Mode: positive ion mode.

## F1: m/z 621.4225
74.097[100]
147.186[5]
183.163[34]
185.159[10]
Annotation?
Unassigned. Elutes at 444 s.

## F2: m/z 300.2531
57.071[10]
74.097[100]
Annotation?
The ion is C17H34NO3+. Elutes at 449 s.
Annotated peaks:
- 74.097 C4H12N+
- 57.071 C4H9+

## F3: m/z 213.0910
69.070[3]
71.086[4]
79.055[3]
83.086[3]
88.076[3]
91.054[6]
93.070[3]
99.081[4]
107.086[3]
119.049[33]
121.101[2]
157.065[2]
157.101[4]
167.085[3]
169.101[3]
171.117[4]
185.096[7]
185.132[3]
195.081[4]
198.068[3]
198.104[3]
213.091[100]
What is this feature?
The ion is C14H13O2+. Elutes at 453 s.
Annotated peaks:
- 213.091 precursor
- 198.068 C13H10O2+•
- 195.081 C14H11O+
- 185.096 C13H13O+
- 169.101 C13H13+
- 167.085 C13H11+
- 157.101 C12H13+
- 157.065 C11H9O+
- 119.049 C8H7O+
- 93.070 C7H9+
- 91.054 C7H7+
- 79.055 C6H7+

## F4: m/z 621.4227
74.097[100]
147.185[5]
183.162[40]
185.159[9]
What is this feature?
No confident match or formula. Elutes at 456 s.

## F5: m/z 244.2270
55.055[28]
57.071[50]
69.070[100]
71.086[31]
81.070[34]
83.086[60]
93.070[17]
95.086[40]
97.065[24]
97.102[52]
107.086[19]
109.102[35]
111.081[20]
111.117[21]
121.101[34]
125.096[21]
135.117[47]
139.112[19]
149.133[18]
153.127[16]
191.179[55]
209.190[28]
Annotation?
The ion is C14H30NO2+. Class: Fatty Acyls. Elutes at 463 s.
Annotated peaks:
- 209.190 C14H25O+
- 191.179 C14H23+
- 149.133 C11H17+
- 125.096 C8H13O+
- 121.101 C9H13+
- 111.117 C8H15+
- 111.081 C7H11O+
- 109.102 C8H13+
- 107.086 C8H11+
- 97.102 C7H13+
- 97.065 C6H9O+
- 95.086 C7H11+
- 93.070 C7H9+
- 83.086 C6H11+
- 81.070 C6H9+
- 71.086 C5H11+
- 69.070 C5H9+
- 57.071 C4H9+
- 55.055 C4H7+

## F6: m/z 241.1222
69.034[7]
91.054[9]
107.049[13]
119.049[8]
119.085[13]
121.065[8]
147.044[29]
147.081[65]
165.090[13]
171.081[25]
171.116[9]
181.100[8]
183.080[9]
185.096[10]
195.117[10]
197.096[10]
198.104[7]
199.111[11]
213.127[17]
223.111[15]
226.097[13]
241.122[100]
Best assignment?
The ion is C16H17O2+. Elutes at 465 s.
Annotated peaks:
- 241.122 precursor
- 198.104 C14H14O+•
- 195.117 C15H15+
- 185.096 C13H13O+
- 171.081 C12H11O+
- 147.081 C10H11O+
- 147.044 C9H7O2+
- 121.065 C8H9O+
- 119.085 C9H11+
- 119.049 C8H7O+
- 107.049 C7H7O+
- 91.054 C7H7+
- 69.034 C4H5O+

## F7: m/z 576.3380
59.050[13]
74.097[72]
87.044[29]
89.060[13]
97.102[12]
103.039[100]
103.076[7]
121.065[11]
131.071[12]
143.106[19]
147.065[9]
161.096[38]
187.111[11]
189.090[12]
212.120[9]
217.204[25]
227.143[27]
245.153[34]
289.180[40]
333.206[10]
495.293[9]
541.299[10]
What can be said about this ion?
The ion is C28H50NO11+. Elutes at 469 s.
Annotated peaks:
- 245.153 C16H21O2+
- 227.143 C16H19O+
- 187.111 C13H15O+
- 161.096 C11H13O+
- 147.065 C6H11O4+
- 143.106 C8H15O2+
- 131.071 C6H11O3+
- 121.065 C8H9O+
- 103.076 C5H11O2+
- 103.039 C4H7O3+
- 97.102 C7H13+
- 89.060 C4H9O2+
- 87.044 C4H7O2+
- 59.050 C3H7O+

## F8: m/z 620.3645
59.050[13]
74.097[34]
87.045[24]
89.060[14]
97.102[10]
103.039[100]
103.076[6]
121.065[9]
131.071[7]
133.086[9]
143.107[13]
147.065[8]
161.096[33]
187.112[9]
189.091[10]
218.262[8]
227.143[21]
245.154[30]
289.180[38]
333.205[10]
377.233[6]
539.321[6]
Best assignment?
The ion is C30H54NO12+. Class: Benzene and substituted derivatives. Elutes at 471 s.
Annotated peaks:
- 539.321 C29H47O9+
- 289.180 C18H25O3+
- 245.154 C16H21O2+
- 227.143 C16H19O+
- 189.091 C12H13O2+
- 187.112 C13H15O+
- 161.096 C11H13O+
- 147.065 C6H11O4+
- 143.107 C8H15O2+
- 133.086 C6H13O3+
- 131.071 C6H11O3+
- 121.065 C8H9O+
- 103.076 C5H11O2+
- 103.039 C4H7O3+
- 97.102 C7H13+
- 89.060 C4H9O2+
- 87.045 C4H7O2+
- 59.050 C3H7O+

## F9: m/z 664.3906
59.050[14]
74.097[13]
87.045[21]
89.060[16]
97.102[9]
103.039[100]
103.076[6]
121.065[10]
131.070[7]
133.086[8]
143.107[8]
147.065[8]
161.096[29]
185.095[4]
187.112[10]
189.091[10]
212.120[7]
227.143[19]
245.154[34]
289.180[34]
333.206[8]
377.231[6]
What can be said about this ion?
Likely formula C32H54O13 ([M+NH4]+, ion C32H58NO13+). Elutes at 473 s.
Annotated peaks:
- 333.206 C20H29O4+
- 289.180 C18H25O3+
- 245.154 C16H21O2+
- 227.143 C16H19O+
- 189.091 C12H13O2+
- 187.112 C13H15O+
- 161.096 C11H13O+
- 147.065 C6H11O4+
- 143.107 C8H15O2+
- 133.086 C6H13O3+
- 131.070 C6H11O3+
- 121.065 C8H9O+
- 103.076 C5H11O2+
- 103.039 C4H7O3+
- 97.102 C7H13+
- 89.060 C4H9O2+
- 87.045 C4H7O2+
- 59.050 C3H7O+

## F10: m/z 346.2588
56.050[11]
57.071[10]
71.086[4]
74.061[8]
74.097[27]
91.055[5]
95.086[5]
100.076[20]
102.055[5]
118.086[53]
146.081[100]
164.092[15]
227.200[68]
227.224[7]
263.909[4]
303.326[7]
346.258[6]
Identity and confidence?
Likely formula C18H35NO5 ([M+H]+, ion C18H36NO5+). Class: Carboxylic acids and derivatives. Elutes at 501 s.
Possible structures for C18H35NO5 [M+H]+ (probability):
- CCCCCCCCCCCC(=O)OCCN(CCO)CC(=O)O (in silico), p=0.21
- something else, p=0.79
Annotated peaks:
- 346.258 precursor
- 227.200 C14H27O2+
- 164.092 C6H14NO4+
- 146.081 C6H12NO3+
- 118.086 C5H12NO2+
- 102.055 C4H8NO2+
- 100.076 C5H10NO+
- 95.086 C7H11+
- 91.055 C7H7+
- 74.097 C4H12N+
- 74.061 C3H8NO+
- 71.086 C5H11+
- 57.071 C4H9+
- 56.050 C3H6N+

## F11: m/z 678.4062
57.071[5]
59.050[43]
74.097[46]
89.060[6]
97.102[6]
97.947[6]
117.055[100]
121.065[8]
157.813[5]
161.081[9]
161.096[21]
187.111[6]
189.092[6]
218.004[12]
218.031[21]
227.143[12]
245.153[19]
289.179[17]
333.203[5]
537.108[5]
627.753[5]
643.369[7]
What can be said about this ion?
The ion is C33H60NO13+. Class: Benzene and substituted derivatives. Elutes at 518 s.
Annotated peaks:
- 643.369 C33H55O12+
- 245.153 C16H21O2+
- 218.031 C7H8NO7+
- 189.092 C12H13O2+
- 161.096 C11H13O+
- 161.081 C7H13O4+
- 121.065 C8H9O+
- 117.055 C5H9O3+
- 97.102 C7H13+
- 89.060 C4H9O2+
- 59.050 C3H7O+
- 57.071 C4H9+

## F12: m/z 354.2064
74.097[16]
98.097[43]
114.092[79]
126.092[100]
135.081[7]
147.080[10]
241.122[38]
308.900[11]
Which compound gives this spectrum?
The ion is C22H28NO3+. Elutes at 521 s.
Annotated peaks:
- 241.122 C16H17O2+
- 147.080 C10H11O+
- 135.081 C9H11O+
- 126.092 C7H12NO+
- 114.092 C6H12NO+
- 98.097 C6H12N+
- 74.097 C4H12N+

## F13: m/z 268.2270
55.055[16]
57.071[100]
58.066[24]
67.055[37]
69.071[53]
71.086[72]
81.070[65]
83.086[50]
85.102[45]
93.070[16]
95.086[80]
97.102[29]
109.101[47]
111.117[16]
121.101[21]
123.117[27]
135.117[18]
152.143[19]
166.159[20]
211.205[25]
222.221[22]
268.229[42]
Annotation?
The ion is C16H30NO2+. Elutes at 537 s.
Possible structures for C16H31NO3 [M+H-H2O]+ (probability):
- Gly-C14:0, CCCCCCCCCCCCCC(=O)NCC(=O)O, p=0.20
- something else, p=0.80
Annotated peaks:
- 268.229 precursor
- 222.221 C15H28N+
- 211.205 C14H27O+
- 166.159 C11H20N+
- 152.143 C10H18N+
- 135.117 C10H15+
- 123.117 C9H15+
- 121.101 C9H13+
- 111.117 C8H15+
- 109.101 C8H13+
- 97.102 C7H13+
- 95.086 C7H11+
- 93.070 C7H9+
- 85.102 C6H13+
- 83.086 C6H11+
- 81.070 C6H9+
- 71.086 C5H11+
- 69.071 C5H9+
- 67.055 C5H7+
- 58.066 C3H8N+
- 57.071 C4H9+
- 55.055 C4H7+

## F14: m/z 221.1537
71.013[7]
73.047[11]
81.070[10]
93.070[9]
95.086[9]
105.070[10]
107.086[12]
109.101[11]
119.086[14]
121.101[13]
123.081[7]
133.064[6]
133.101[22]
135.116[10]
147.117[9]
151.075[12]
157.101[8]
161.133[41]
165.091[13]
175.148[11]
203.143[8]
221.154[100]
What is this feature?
The ion is C14H21O2+. Elutes at 545 s.
Annotated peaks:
- 221.154 precursor
- 203.143 C14H19O+
- 175.148 C13H19+
- 165.091 C10H13O2+
- 161.133 C12H17+
- 157.101 C12H13+
- 151.075 C9H11O2+
- 147.117 C11H15+
- 135.116 C10H15+
- 133.101 C10H13+
- 133.064 C9H9O+
- 123.081 C8H11O+
- 121.101 C9H13+
- 119.086 C9H11+
- 109.101 C8H13+
- 107.086 C8H11+
- 105.070 C8H9+
- 95.086 C7H11+
- 93.070 C7H9+
- 81.070 C6H9+
- 71.013 C3H3O2+

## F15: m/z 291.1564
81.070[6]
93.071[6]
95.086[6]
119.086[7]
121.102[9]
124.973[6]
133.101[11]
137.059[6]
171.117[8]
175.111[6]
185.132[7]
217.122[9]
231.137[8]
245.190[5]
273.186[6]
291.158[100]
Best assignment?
The ion is C15H24NaO4+. Another ion of the same compound would help confirm this. Elutes at 564 s.
Annotated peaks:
- 291.158 precursor
- 217.122 C14H17O2+
- 175.111 C12H15O+
- 171.117 C13H15+
- 137.059 C8H9O2+
- 133.101 C10H13+
- 121.102 C9H13+
- 119.086 C9H11+
- 95.086 C7H11+
- 93.071 C7H9+
- 81.070 C6H9+

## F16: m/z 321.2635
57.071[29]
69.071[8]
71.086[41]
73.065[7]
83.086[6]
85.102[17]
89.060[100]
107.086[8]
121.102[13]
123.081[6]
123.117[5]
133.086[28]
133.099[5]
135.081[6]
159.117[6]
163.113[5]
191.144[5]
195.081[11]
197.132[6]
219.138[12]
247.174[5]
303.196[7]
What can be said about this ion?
Likely formula C17H36O5 ([M+H]+, ion C17H37O5+). Class: Organooxygen compounds. Elutes at 574 s.
Possible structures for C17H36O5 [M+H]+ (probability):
- 2-[2-[2-(2-nonoxyethoxy)ethoxy]ethoxy]ethanol, CCCCCCCCCOCCOCCOCCOCCO, p=0.29
- something else, p=0.71
Annotated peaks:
- 163.113 C11H15O+
- 159.117 C12H15+
- 135.081 C9H11O+
- 123.117 C9H15+
- 123.081 C8H11O+
- 121.102 C9H13+
- 107.086 C8H11+
- 85.102 C6H13+
- 83.086 C6H11+
- 73.065 C4H9O+
- 71.086 C5H11+
- 69.071 C5H9+
- 57.071 C4H9+

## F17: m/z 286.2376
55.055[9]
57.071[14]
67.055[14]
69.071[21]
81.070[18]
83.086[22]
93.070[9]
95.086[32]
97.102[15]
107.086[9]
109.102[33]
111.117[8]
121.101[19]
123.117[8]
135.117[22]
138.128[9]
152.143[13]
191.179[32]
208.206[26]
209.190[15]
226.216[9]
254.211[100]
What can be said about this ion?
Likely formula C16H31NO3 ([M+H]+, ion C16H32NO3+). Elutes at 577 s.
Annotated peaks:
- 254.211 C15H28NO2+
- 209.190 C14H25O+
- 208.206 C14H26N+
- 191.179 C14H23+
- 152.143 C10H18N+
- 138.128 C9H16N+
- 135.117 C10H15+
- 123.117 C9H15+
- 121.101 C9H13+
- 111.117 C8H15+
- 109.102 C8H13+
- 107.086 C8H11+
- 97.102 C7H13+
- 95.086 C7H11+
- 93.070 C7H9+
- 83.086 C6H11+
- 81.070 C6H9+
- 69.071 C5H9+
- 67.055 C5H7+
- 57.071 C4H9+
- 55.055 C4H7+

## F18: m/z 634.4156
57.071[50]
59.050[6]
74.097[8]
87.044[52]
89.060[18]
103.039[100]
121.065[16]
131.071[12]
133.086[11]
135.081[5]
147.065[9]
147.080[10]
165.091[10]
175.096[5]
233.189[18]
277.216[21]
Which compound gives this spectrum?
Likely formula C32H56O11 ([M+NH4]+, ion C32H60NO11+). Class: Benzene and substituted derivatives. Elutes at 601 s.
Possible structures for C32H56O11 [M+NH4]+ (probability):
- CC(C)(C)CC(C)(C)c1ccc(OCCOCCOCCOCCOCCOCCOCCOCCOCC(=O)O)cc1 (in silico), p=0.09
- CCCCCCCCc1ccccc1OCCOCCOCCOCCOCCOCCOCCOCCOCC(=O)O, p=0.06
- CCCCCCCCc1ccc(OCCOCCOCCOCCOCCOCCOCCOCCOCC(=O)O)cc1, p=0.03
- something else, p=0.82
Annotated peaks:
- 277.216 C18H29O2+
- 175.096 C8H15O4+
- 165.091 C10H13O2+
- 147.080 C10H11O+
- 147.065 C6H11O4+
- 135.081 C9H11O+
- 133.086 C6H13O3+
- 131.071 C6H11O3+
- 121.065 C8H9O+
- 103.039 C4H7O3+
- 89.060 C4H9O2+
- 87.044 C4H7O2+
- 59.050 C3H7O+
- 57.071 C4H9+

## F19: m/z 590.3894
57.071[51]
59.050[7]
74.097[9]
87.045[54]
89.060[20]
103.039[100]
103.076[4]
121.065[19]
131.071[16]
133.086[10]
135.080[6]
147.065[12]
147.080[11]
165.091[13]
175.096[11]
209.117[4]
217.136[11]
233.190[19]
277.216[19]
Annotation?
Likely formula C30H52O10 ([M+NH4]+, ion C30H56NO10+). Class: Benzene and substituted derivatives. Elutes at 602 s.
Possible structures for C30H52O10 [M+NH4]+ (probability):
- CC(C)(C)CC(C)(C)c1ccc(OCCOCCOCCOCCOCCOCCOCCOCC(=O)O)cc1 (in silico), p=0.18
- CCCCCCCCc1ccc(OCCOCCOCCOCCOCCOCCOCCOCC(=O)O)cc1, p=0.07
- something else, p=0.75
Annotated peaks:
- 277.216 C18H29O2+
- 233.190 C16H25O+
- 175.096 C8H15O4+
- 165.091 C10H13O2+
- 147.080 C10H11O+
- 147.065 C6H11O4+
- 135.080 C9H11O+
- 133.086 C6H13O3+
- 131.071 C6H11O3+
- 121.065 C8H9O+
- 103.076 C5H11O2+
- 103.039 C4H7O3+
- 89.060 C4H9O2+
- 87.045 C4H7O2+
- 59.050 C3H7O+
- 57.071 C4H9+

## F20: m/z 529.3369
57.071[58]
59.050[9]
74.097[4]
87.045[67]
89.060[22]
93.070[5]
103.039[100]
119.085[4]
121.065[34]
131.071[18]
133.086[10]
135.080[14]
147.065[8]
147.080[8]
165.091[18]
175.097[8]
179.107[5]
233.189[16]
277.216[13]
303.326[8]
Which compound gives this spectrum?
Likely formula C28H48O9 ([M+H]+, ion C28H49O9+). Elutes at 602 s.
Possible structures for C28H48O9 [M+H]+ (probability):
- CCCCCCCCc1ccc(OCCOCCOCCOCCOCCOCCOCC(=O)O)cc1, p=0.31
- CC(C)(C)CC(C)(C)c1ccc(OCCOCCOCCOCCOCCOCCOCC(=O)O)cc1 (in silico), p=0.12
- something else, p=0.57
Annotated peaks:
- 179.107 C11H15O2+
- 175.097 C8H15O4+
- 165.091 C10H13O2+
- 147.080 C10H11O+
- 147.065 C6H11O4+
- 135.080 C9H11O+
- 133.086 C6H13O3+
- 131.071 C6H11O3+
- 121.065 C8H9O+
- 119.085 C9H11+
- 103.039 C4H7O3+
- 93.070 C7H9+
- 89.060 C4H9O2+
- 87.045 C4H7O2+
- 59.050 C3H7O+
- 57.071 C4H9+

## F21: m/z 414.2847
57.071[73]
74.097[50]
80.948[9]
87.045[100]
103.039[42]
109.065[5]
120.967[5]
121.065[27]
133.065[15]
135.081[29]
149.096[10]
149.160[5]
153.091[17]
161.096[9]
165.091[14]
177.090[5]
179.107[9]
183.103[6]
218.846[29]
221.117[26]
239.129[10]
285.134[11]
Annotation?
The ion is C22H40NO6+. Elutes at 605 s.
Annotated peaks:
- 285.134 C14H21O6+
- 239.129 C13H19O4+
- 221.117 C13H17O3+
- 183.103 C10H15O3+
- 179.107 C11H15O2+
- 165.091 C10H13O2+
- 161.096 C11H13O+
- 153.091 C9H13O2+
- 149.096 C10H13O+
- 135.081 C9H11O+
- 133.065 C9H9O+
- 121.065 C8H9O+
- 109.065 C7H9O+
- 103.039 C4H7O3+
- 87.045 C4H7O2+
- 57.071 C4H9+

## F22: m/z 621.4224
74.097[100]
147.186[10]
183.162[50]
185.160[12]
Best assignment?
No annotation. Elutes at 605 s.

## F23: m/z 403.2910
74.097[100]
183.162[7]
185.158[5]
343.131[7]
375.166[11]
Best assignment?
No annotation. Elutes at 606 s.

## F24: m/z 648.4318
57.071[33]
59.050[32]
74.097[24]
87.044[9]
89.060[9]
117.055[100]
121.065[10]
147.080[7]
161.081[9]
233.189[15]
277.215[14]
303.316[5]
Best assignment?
The ion is C33H62NO11+. Class: Benzene and substituted derivatives. Elutes at 619 s.
Annotated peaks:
- 161.081 C7H13O4+
- 147.080 C10H11O+
- 121.065 C8H9O+
- 117.055 C5H9O3+
- 89.060 C4H9O2+
- 87.044 C4H7O2+
- 59.050 C3H7O+
- 57.071 C4H9+

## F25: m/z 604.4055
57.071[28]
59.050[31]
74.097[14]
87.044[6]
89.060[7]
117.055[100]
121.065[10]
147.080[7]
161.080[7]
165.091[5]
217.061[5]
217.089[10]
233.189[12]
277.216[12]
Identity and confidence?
Likely formula C31H54O10 ([M+NH4]+, ion C31H58NO10+). Class: Benzene and substituted derivatives. Elutes at 620 s.
Possible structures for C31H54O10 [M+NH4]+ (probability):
- COC(=O)COCCOCCOCCOCCOCCOCCOCCOc1ccc(C(C)(C)CC(C)(C)C)cc1 (in silico), p=0.17
- CCCCCCCCc1ccc(OCCOCCOCCOCCOCCOCCOCCOCC(=O)OC)cc1, p=0.10
- something else, p=0.73
Annotated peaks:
- 165.091 C10H13O2+
- 147.080 C10H11O+
- 121.065 C8H9O+
- 117.055 C5H9O3+
- 89.060 C4H9O2+
- 87.044 C4H7O2+
- 59.050 C3H7O+
- 57.071 C4H9+

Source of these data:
Source given for the study: environmental samples
Instrument: Q Exactive
Method: LC-MS/MS positive mode, Q Exactive
Material: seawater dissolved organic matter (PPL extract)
Setting: shipboard incubation experiment
Dataset: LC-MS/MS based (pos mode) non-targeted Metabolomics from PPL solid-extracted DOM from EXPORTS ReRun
Tags: dom, EXPORTS, Marine Metabolomics
Repository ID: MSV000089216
